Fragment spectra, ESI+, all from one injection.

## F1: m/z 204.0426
#1 81.044;18 <C4H5N2+ loss of C2H5NO3S>
#2 95.060;48 <C5H7N2+ loss of CH3NO3S>
#3 105.044;5 <C6H5N2+ loss of H5NO3S>
#4 107.059;15 <C6H7N2+ loss of H3NO3S>
#5 122.070;41 <C6H8N3+ loss of H2O3S>
#6 125.071;18 <C6H9N2O+ loss of HNO2S>
#7 186.032;32 <C6H8N3O2S+ loss of H2O>
#8 204.041;100 <C6H10N3O3S+ precursor>
-> Likely formula C6H9N3O3S ([M+H]+, ion C6H10N3O3S+). tR 179 s.

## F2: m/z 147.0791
#1 78.046;17
#2 91.054;66 <C7H7+ loss of C3H4O>
#3 102.045;9
#4 103.053;44 <C8H7+ loss of C2H4O>
#5 104.061;35
#6 105.065;6
#7 107.048;22 <C7H7O+ loss of C3H4>
#8 108.056;10
#9 115.053;85 <C9H7+ loss of CH4O>
#10 116.059;19
#11 117.068;17 <C9H9+ loss of CH2O>
#12 118.040;7
#13 121.064;9 <C8H9O+ loss of C2H2>
#14 128.061;16
#15 131.049;100 <C9H7O+ loss of CH4>
#16 132.055;40
#17 145.066;5
#18 147.078;23 <C10H11O+ precursor>
-> The ion is C10H11O+. tR 202 s.

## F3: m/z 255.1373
#1 91.054;29 <C7H7+ loss of C10H12O2>
#2 107.048;11 <C7H7O+ loss of C10H12O>
#3 115.054;26 <C9H7+ loss of C8H12O2>
#4 117.068;15 <C9H9+ loss of C8H10O2>
#5 119.085;10 <C9H11+ loss of C8H8O2>
#6 121.063;100 <C8H9O+ loss of C9H10O>
#7 131.049;12 <C9H7O+ loss of C8H12O>
#8 132.054;31
#9 147.079;40 <C10H11O+ loss of C7H8O>
#10 165.069;8 <C13H9+ loss of C4H10O2>
#11 166.076;8
#12 197.094;8 <C14H13O+ loss of C3H6O>
#13 209.093;8 <C15H13O+ loss of C2H6O>
#14 225.091;68 <C15H13O2+ loss of C2H6>
#15 226.093;8
#16 227.102;8
#17 240.114;45
#18 255.137;7 <C17H19O2+ precursor>
-> The ion is C17H19O2+. tR 204 s.

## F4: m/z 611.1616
#1 287.055;30 <C15H11O6+>
#2 288.059;6
#3 299.054;47 <C16H11O6+>
#4 300.058;11
#5 329.065;100 <C17H13O7+>
#6 330.068;19
#7 339.083;9 <C19H15O6+>
#8 353.066;45
#9 354.069;11
#10 365.065;8 <C13H17O12+>
#11 377.065;7 <C14H17O12+>
#12 383.077;18
#13 395.075;26 <C14H19O13+>
#14 396.078;6
#15 413.086;31
#16 431.097;22 <C21H19O10+ loss of C6H12O6>
#17 432.098;6
#18 449.107;20 <C21H21O11+ loss of C6H10O5>
-> The ion is C27H31O16+. Likely class: Flavonoids. tR 208 s.

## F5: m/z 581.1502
#1 299.054;53 <C16H11O6+>
#2 300.058;9
#3 329.065;100 <C17H13O7+>
#4 330.069;20
#5 339.086;10
#6 353.065;45
#7 354.069;10
#8 365.066;8 <C13H17O12+>
#9 367.080;5
#10 377.067;7 <C14H17O12+>
#11 383.076;19
#12 395.076;25 <C14H19O13+ loss of C12H10O2>
#13 396.080;7
#14 413.087;29
#15 414.090;6
#16 431.097;22
#17 432.101;5
#18 449.109;15 <C21H21O11+ loss of C5H8O4>
-> The ion is C26H29O15+. Likely class: Flavonoids. tR 210 s.

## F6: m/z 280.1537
#1 70.065;60 <C4H8N+>
#2 91.054;24 <C7H7+ loss of C8H15NO4>
#3 92.049;6 <C6H6N+ loss of C9H16O4>
#4 108.043;21 <C6H6NO+ loss of C9H16O3>
#5 115.054;12 <C9H7+ loss of C6H15NO4>
#6 116.069;95 <C5H10NO2+ loss of C10H12O2>
#7 117.071;14
#8 119.085;13 <C9H11+ loss of C6H11NO4>
#9 123.079;28 <C8H11O+ loss of C7H11NO3>
#10 124.086;25
#11 132.055;21
#12 133.062;14 <C9H9O+ loss of C6H13NO3>
#13 147.080;100 <C10H11O+ loss of C5H11NO3>
#14 148.084;13
#15 156.008;10
#16 165.090;93 <C10H13O2+ loss of C5H9NO2>
#17 166.096;11
#18 204.042;18
-> The ion is C15H22NO4+. Likely class: Carboxylic acids and derivatives. tR 215 s.

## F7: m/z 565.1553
#1 283.059;55 <C16H11O5+>
#2 284.063;10
#3 313.070;100 <C17H13O6+>
#4 314.073;19
#5 323.091;9 <C19H15O5+>
#6 337.070;49 <C19H13O6+>
#7 338.074;10
#8 349.070;10
#9 351.085;5 <C20H15O6+>
#10 361.071;8 <C14H17O11+>
#11 367.081;19
#12 379.081;26 <C14H19O12+ loss of C12H10O2>
#13 380.084;6
#14 397.092;30
#15 398.095;7
#16 415.102;22
#17 416.105;5
#18 433.112;15 <C21H21O10+ loss of C5H8O4>
-> Likely formula C26H28O14 ([M+H]+, ion C26H29O14+). tR 221 s.
Ranked candidates for C26H28O14 [M+H]+: 33% O=c1cc(-c2ccc(O)cc2)oc2c(C3OC(CO)C(O)C(O)C3OC3OCC(O)C(O)C3O)c(O)cc(O)c12; 13% Isovitexin 2''-O-arabinoside, O=c1cc(-c2ccc(O)cc2)oc2cc(O)c(C3OC(CO)C(O)C(O)C3OC3OCC(O)C(O)C3O)c(O)c12; 54% not listed

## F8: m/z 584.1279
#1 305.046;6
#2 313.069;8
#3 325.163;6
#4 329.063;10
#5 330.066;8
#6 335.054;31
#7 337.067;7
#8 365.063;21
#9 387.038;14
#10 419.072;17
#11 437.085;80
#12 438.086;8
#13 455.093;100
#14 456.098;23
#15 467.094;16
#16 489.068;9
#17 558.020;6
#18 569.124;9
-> No confident match or formula. tR 222 s.

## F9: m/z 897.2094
#1 287.054;100 <C15H11O6+>
#2 288.057;20
#3 289.062;3
#4 449.108;37
#5 450.109;9
#6 451.109;1
-> The ion is C42H41O22+. Likely class: Flavonoids. tR 230 s.
Ranked candidates for C21H20O11 [2M+H]+: 30% Luteolin-7-glucoside, O=c1cc(-c2ccc(O)c(O)c2)oc2cc(OC3OC(CO)C(O)C(O)C3O)cc(O)c12; 6% Luteolin-4'-O-glucoside, O=c1cc(-c2ccc(OC3OC(CO)C(O)C(O)C3O)c(O)c2)oc2cc(O)cc(O)c12; 4% kaempferol-7-O-hexoside, O=c1c(O)c(-c2ccc(O)cc2)oc2cc(OC3OC(CO)C(O)C(O)C3O)cc(O)c12; 4% Plantaginin, O=c1cc(-c2ccc(O)cc2)oc2cc(OC3OC(CO)C(O)C(O)C3O)c(O)c(O)c12; 56% not listed

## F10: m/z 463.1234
#1 301.068;7 <C16H13O6+ loss of C6H10O5>
#2 313.070;99 <C17H13O6+ loss of C5H10O5>
#3 314.072;20
#4 325.071;7
#5 339.085;15 <C19H15O6+ loss of C3H8O5>
#6 343.080;100 <C18H15O7+ loss of C4H8O4>
#7 344.081;21
#8 345.088;7
#9 353.100;23 <C20H17O6+ loss of C2H6O5>
#10 354.105;7
#11 367.079;29 <C20H15O7+ loss of C2H8O4>
#12 379.081;23 <C21H15O7+ loss of CH8O4>
#13 380.081;6
#14 381.098;7 <C21H17O7+ loss of CH6O4>
#15 391.081;9 <C22H15O7+ loss of H8O4>
#16 409.091;18 <C22H17O8+ loss of 3 H2O>
#17 410.091;8
#18 427.101;12 <C22H19O9+ loss of 2 H2O>
-> The ion is C22H23O11+. Likely class: Flavonoids. tR 231 s.

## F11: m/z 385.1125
#1 85.027;7 <C4H5O2+>
#2 135.041;5
#3 177.053;69 <C10H9O3+>
#4 178.055;5
#5 206.057;29
#6 207.060;9
#7 221.044;5 <C11H9O5+ loss of C6H12O5>
#8 223.059;100 <C11H11O5+ loss of C6H10O5>
#9 224.066;8
#10 385.109;5 <C17H21O10+ precursor>
-> Likely formula C17H20O10 ([M+H]+, ion C17H21O10+). tR 231 s.
Ranked candidates for C17H20O10 [M+H]+: 12% Saikochromoside A, COc1cc(O)c2c(=O)cc(COC3OC(CO)C(O)C(O)C3O)oc2c1; 10% Cc1c(O)cc2oc(COC3OC(CO)C(O)C(O)C3O)cc(=O)c2c1O (in silico); 78% not listed

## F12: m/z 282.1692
#1 72.081;10 <C4H10N+>
#2 91.054;27 <C7H7+ loss of C8H17NO4>
#3 105.068;6 <C8H9+ loss of C7H15NO4>
#4 115.053;7 <C9H7+ loss of C6H17NO4>
#5 117.065;4
#6 118.086;29 <C5H12NO2+ loss of C10H12O2>
#7 119.084;17 <C9H11+ loss of C6H13NO4>
#8 123.079;23 <C8H11O+ loss of C7H13NO3>
#9 132.055;16
#10 133.065;15 <C9H9O+ loss of C6H15NO3>
#11 135.043;6 <C8H7O2+ loss of C7H17NO2>
#12 135.079;7 <C9H11O+ loss of C6H13NO3>
#13 147.079;80 <C10H11O+ loss of C5H13NO3>
#14 148.083;12
#15 165.090;100 <C10H13O2+ loss of C5H11NO2>
#16 166.092;17
-> Likely formula C15H23NO4 ([M+H]+, ion C15H24NO4+). Likely class: Carboxylic acids and derivatives. tR 236 s.

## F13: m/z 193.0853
#1 91.053;90 <C7H7+ loss of C4H6O3>
#2 103.053;17 <C8H7+ loss of C3H6O3>
#3 104.061;34
#4 105.068;12 <C8H9+ loss of C3H4O3>
#5 107.048;36 <C7H7O+ loss of C4H6O2>
#6 108.056;23
#7 115.053;98 <C9H7+ loss of C2H6O3>
#8 116.060;30
#9 117.069;26 <C9H9+ loss of C2H4O3>
#10 121.063;12 <C8H9O+ loss of C3H4O2>
#11 123.079;36 <C8H11O+ loss of C3H2O2>
#12 128.061;14
#13 131.048;64 <C9H7O+ loss of C2H6O2>
#14 132.055;100
#15 133.060;8
#16 145.064;7 <C10H9O+ loss of CH4O2>
#17 147.079;58 <C10H11O+ loss of CH2O2>
#18 148.082;7
-> The ion is C11H13O3+. tR 253 s.

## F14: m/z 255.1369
#1 91.054;40 <C7H7+ loss of C10H12O2>
#2 107.048;10 <C7H7O+ loss of C10H12O>
#3 115.054;20 <C9H7+ loss of C8H12O2>
#4 117.069;15 <C9H9+ loss of C8H10O2>
#5 119.084;7 <C9H11+ loss of C8H8O2>
#6 121.064;100 <C8H9O+ loss of C9H10O>
#7 131.047;11 <C9H7O+ loss of C8H12O>
#8 132.055;35
#9 147.080;58 <C10H11O+ loss of C7H8O>
#10 165.070;8 <C13H9+ loss of C4H10O2>
#11 197.098;8
#12 208.090;6
#13 225.090;66 <C15H13O2+ loss of C2H6>
#14 226.093;15
#15 227.105;7 <C15H15O2+ loss of C2H4>
#16 240.114;53
#17 241.117;7
#18 255.136;14 <C17H19O2+ precursor>
-> The ion is C17H19O2+. tR 263 s.

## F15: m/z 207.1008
#1 91.054;50 <C7H7+ loss of C5H8O3>
#2 103.054;6 <C8H7+ loss of C4H8O3>
#3 104.061;12
#4 105.068;9 <C8H9+ loss of C4H6O3>
#5 107.048;21 <C7H7O+ loss of C5H8O2>
#6 108.055;6
#7 115.053;41 <C9H7+ loss of C3H8O3>
#8 116.060;12
#9 117.068;23 <C9H9+ loss of C3H6O3>
#10 119.084;12 <C9H11+ loss of C3H4O3>
#11 123.079;26 <C8H11O+ loss of C4H4O2>
#12 128.061;5
#13 131.048;25 <C9H7O+ loss of C3H8O2>
#14 132.056;50
#15 133.062;8 <C9H9O+ loss of C3H6O2>
#16 147.079;100 <C10H11O+ loss of C2H4O2>
#17 148.082;8
#18 165.090;42 <C10H13O2+ loss of C2H2O>
-> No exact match. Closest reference: erythro anethole glycol, COc1ccc(C(O)C(C)O)cc1 ([M+H-H2O]+ 165.0910), shifted by +42.0106 (+C2H2O). Ion formula C12H15O3+. Suggests an acetyl group added. The formula is firmer than the structure. tR 267 s.

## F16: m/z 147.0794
#1 78.046;16
#2 89.038;7 <C7H5+ loss of C3H6O>
#3 91.054;57 <C7H7+ loss of C3H4O>
#4 92.058;6
#5 102.046;5
#6 103.053;49 <C8H7+ loss of C2H4O>
#7 104.060;45
#8 105.064;5
#9 107.048;21 <C7H7O+ loss of C3H4>
#10 108.055;8
#11 115.053;100 <C9H7+ loss of CH4O>
#12 116.059;27
#13 117.068;11 <C9H9+ loss of CH2O>
#14 121.064;8 <C8H9O+ loss of C2H2>
#15 128.061;5
#16 131.048;76 <C9H7O+ loss of CH4>
#17 132.055;38
#18 147.079;21 <C10H11O+ precursor>
-> The ion is C10H11O+. Possibly an in-source product of F15. tR 268 s.

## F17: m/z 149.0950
#1 77.038;2
#2 78.046;6
#3 91.054;28 <C7H7+ loss of C3H6O>
#4 92.057;6
#5 94.041;3
#6 103.054;2
#7 106.039;5
#8 107.047;3
#9 108.057;3
#10 109.064;3
#11 115.052;6 <C9H7+ loss of CH6O>
#12 117.067;2
#13 119.049;16 <C8H7O+ loss of C2H6>
#14 121.064;100 <C8H9O+ loss of C2H4>
#15 122.067;8
#16 131.049;2
#17 133.061;2
#18 134.071;14
-> The ion is C10H13O+. tR 274 s.
Ranked candidates for C10H12O [M+H]+: 21% Anethole, CC=Cc1ccc(OC)cc1; 79% not listed

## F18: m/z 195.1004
#1 79.053;11 <C6H7+ loss of C5H8O3>
#2 91.052;5 <C7H7+ loss of C4H8O3>
#3 103.053;16 <C8H7+ loss of C3H8O3>
#4 104.059;3
#5 105.047;3
#6 105.069;36 <C8H9+ loss of C3H6O3>
#7 106.073;5
#8 107.051;2
#9 119.052;2
#10 120.056;13
#11 135.043;12 <C8H7O2+ loss of C3H8O>
#12 135.079;100 <C9H11O+ loss of C2H4O2>
#13 136.082;8
#14 163.075;5 <C10H11O2+ loss of CH4O>
-> The ion is C11H15O3+. tR 284 s.
Ranked candidates for C11H14O3 [M+H]+: 6% O-Methyltyrosol acetate, COc1ccc(CCOC(C)=O)cc1; 6% 2-methoxy-1-(4-methoxyphenyl)propan-1-one, COc1ccc(C(=O)C(C)OC)cc1; 88% not listed

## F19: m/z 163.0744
#1 79.054;15 <C6H7+ loss of C4H4O2>
#2 91.054;100 <C7H7+ benzyl/tropylium>
#3 92.060;17
#4 102.046;80
#5 103.053;40 <C8H7+ loss of C2H4O2>
#6 104.062;12
#7 105.040;15
#8 105.069;25 <C8H9+ loss of C2H2O2>
#9 115.054;34 <C9H7+ loss of CH4O2>
#10 119.048;43 <C8H7O+ loss of C2H4O>
#11 120.056;42
#12 121.062;32
#13 130.040;55
#14 131.047;46 <C9H7O+ loss of CH4O>
#15 132.053;13
#16 134.071;22
#17 145.063;82 <C10H9O+ loss of H2O>
#18 147.042;18 <C9H7O2+ coumaroyl acylium>
-> [M+H]+ of 4-Methoxycinnamaldehyde (C10H10O2); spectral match. COc1ccc(C=CC=O)cc1. Belongs to Phenylpropanoids and polyketides > Cinnamaldehydes. tR 291 s.

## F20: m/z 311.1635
#1 105.069;15 <C8H9+>
#2 121.064;73 <C8H9O+ loss of C12H14O2>
#3 133.063;28 <C9H9O+ loss of C11H14O2>
#4 135.079;100 <C9H11O+ loss of C11H12O2>
#5 147.079;18 <C10H11O+ loss of C10H12O2>
#6 151.074;13 <C9H11O2+ loss of C11H12O>
#7 159.079;25 <C11H11O+ loss of C9H12O2>
#8 161.095;16 <C11H13O+ loss of C9H10O2>
#9 175.111;26 <C12H15O+ loss of C8H8O2>
#10 249.090;16 <C17H13O2+ loss of C3H10O>
#11 250.097;13
#12 252.114;14
#13 263.106;18 <C18H15O2+ loss of C2H8O>
#14 264.114;41
#15 265.120;18
#16 267.137;11 <C18H19O2+ loss of C2H4O>
#17 278.129;36
#18 293.152;20 <C20H21O2+ loss of H2O>
-> The ion is C20H23O3+. tR 294 s.

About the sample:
Source given for the study: food metagenome
Mass spectrometer: maXis
Sample: extract: ethanol; material: food and beverage; method: C18 RP-UHPLC, Bruker maXis Impact Q-TOF, positive mode LC-MS/MS
Study: Global Foodomics dataset 3500
Repository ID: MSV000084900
